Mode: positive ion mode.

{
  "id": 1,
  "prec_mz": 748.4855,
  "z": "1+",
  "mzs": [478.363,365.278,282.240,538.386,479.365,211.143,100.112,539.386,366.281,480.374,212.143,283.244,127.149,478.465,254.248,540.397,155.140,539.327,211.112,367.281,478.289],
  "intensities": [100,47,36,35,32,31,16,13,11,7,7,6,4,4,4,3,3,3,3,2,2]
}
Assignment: C39H66N5O9+; most likely C39H65N5O9 as [M+H]+. No structure assigned. (p = 0.94). It comes off at 6.4 min.
Peak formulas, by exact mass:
- 100.112 = C6H14N+
- 211.143 = C11H19N2O2+
- 212.143 = C15H18N+
- 365.278 = C21H37N2O3+
- 478.363 = C27H48N3O4+
- 480.374 = C22H50N5O6+
Structure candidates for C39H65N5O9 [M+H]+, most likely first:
- Microcolin A, CCCCC(C)CC(C)C(=O)N(C)C(CC(C)C)C(=O)NC(C(=O)N(C)C(C(=O)N1CC(O)CC1C(=O)N1C(=O)C=CC1C)C(C)C)C(C)OC(C)=O 45%
- something else 55%

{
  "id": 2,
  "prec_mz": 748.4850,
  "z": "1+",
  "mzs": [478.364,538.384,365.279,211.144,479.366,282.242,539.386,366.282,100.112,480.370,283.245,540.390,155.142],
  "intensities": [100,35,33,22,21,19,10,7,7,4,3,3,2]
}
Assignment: C39H66N5O9+; most likely C39H65N5O9 as [M+H]+. No structure assigned. (p = 0.94). It comes off at 6.4 min.
Peak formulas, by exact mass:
- 100.112 = C6H14N+
- 211.144 = C11H19N2O2+
- 282.242 = C17H32NO2+
- 365.279 = C21H37N2O3+
- 538.384 = C29H52N3O6+
Structure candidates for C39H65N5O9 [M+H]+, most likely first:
- Microcolin A, CCCCC(C)CC(C)C(=O)N(C)C(CC(C)C)C(=O)NC(C(=O)N(C)C(C(=O)N1CC(O)CC1C(=O)N1C(=O)C=CC1C)C(C)C)C(C)OC(C)=O 45%
- something else 55%

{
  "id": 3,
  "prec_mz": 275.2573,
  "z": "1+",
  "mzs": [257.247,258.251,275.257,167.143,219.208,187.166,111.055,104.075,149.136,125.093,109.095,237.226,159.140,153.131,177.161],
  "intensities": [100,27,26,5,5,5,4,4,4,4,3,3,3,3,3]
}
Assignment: The ion is C16H35O3+. This ion alone may not settle the call. (p = 0.92). It comes off at 8.2 min.
Peak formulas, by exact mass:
- 257.247 = C16H33O2+ (H2O lost)
- 275.257 = precursor

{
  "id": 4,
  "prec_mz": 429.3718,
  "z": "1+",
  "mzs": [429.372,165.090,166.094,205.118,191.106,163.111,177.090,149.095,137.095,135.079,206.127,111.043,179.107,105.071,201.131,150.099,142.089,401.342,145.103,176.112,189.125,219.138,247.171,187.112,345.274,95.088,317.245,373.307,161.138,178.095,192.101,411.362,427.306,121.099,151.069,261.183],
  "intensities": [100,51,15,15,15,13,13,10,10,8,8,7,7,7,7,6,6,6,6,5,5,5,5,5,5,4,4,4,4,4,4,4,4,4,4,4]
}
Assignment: The ion is C29H49O2+. (p = 0.99). It comes off at 10.4 min.
Peak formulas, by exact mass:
- 135.079 = C9H11O+
- 137.095 = C9H13O+
- 149.095 = C10H13O+
- 163.111 = C11H15O+
- 165.090 = C10H13O2+
- 177.090 = C11H13O2+
- 179.107 = C11H15O2+
- 187.112 = C13H15O+
- 191.106 = C12H15O2+
- 219.138 = C14H19O2+
- 261.183 = C17H25O2+ (C12H24 lost)
- 317.245 = C21H33O2+ (C8H16 lost)
- 373.307 = C25H41O2+ (C4H8 lost)
- 401.342 = C27H45O2+ (C2H4 lost)
- 411.362 = C29H47O+ (H2O lost)
- 429.372 = precursor

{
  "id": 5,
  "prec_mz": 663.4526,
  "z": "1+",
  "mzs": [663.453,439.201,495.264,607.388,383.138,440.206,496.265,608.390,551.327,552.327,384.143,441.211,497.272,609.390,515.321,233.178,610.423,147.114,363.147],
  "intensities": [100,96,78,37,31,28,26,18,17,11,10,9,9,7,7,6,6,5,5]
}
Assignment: Neutral formula C42H63O4P ([M+H]+); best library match Tris(2,4-di-tert-butylphenyl)phosphate, SMILES CC(C)(C)c1ccc(OP(=O)(Oc2ccc(C(C)(C)C)cc2C(C)(C)C)Oc2ccc(C(C)(C)C)cc2C(C)(C)C)c(C(C)(C)C)c1. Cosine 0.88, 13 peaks. It comes off at 11.7 min.
Peak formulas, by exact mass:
- 383.138 = C22H24O4P+
- 439.201 = C26H32O4P+
- 495.264 = C30H40O4P+ (C12H24 lost)
- 551.327 = C34H48O4P+ (C8H16 lost)
- 607.388 = C38H56O4P+ (C4H8 lost)
- 663.453 = precursor

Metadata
Source: Alcyonacea (coral)
Mass spectrometer: maXis 4G
Preparation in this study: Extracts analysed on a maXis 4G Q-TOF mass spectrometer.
Material: coral extract
Method: maXis 4G, LC-MS/MS
Dataset: SIO coral
MassIVE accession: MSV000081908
